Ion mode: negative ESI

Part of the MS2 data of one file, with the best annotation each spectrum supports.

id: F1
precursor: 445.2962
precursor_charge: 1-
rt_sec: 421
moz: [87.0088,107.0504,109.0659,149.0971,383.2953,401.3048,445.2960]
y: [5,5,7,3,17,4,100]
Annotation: Main product ions: 383.2953 C26H39O2-, 149.0971 C10H13O-, 109.0659 C7H9O-, 107.0504 C7H7O-, 87.0088 C3H3O3-. C27H41O5-; most likely C27H42O5 as [M-H]-. No structure assigned. Class: Steroids and steroid derivatives.

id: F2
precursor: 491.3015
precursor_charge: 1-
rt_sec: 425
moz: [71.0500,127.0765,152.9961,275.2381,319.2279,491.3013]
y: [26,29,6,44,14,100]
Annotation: Tentative composition C28H43O7-.

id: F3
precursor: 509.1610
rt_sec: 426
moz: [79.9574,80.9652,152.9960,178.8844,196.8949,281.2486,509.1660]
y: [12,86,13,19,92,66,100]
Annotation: No confident match or formula.

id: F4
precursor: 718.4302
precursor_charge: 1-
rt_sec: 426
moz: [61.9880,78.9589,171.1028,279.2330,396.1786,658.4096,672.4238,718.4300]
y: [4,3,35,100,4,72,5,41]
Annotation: Peaks explained: 672.4238 C35H63NO9P-, 658.4096 C34H61NO9P-, 279.2330 C18H31O2-, 171.1028 C9H15O3-. The ion is C36H65NO11P-.

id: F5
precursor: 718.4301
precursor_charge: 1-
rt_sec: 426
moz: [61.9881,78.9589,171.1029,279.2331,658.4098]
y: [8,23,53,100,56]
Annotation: Peaks explained: 658.4098 C34H61NO9P-, 279.2331 C18H31O2-, 171.1029 C9H15O3-. The ion is C36H65NO11P-.

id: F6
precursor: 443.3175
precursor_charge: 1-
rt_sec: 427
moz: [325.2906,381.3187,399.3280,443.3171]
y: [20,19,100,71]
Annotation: C28H43O4-; most likely C28H44O4 as [M-H]-. No structure assigned. Class: Steroids and steroid derivatives.

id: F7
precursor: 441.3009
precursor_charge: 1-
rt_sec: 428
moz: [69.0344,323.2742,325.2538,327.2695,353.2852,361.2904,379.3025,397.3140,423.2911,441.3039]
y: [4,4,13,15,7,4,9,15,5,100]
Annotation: C28H41O4-; most likely C28H42O4 as [M-H]-. No structure assigned.

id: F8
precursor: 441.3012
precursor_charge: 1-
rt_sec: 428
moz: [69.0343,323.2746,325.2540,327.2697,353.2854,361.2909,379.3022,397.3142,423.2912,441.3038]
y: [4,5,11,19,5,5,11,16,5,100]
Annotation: C28H41O4-; most likely C28H42O4 as [M-H]-. No structure assigned. Class: Steroids and steroid derivatives.
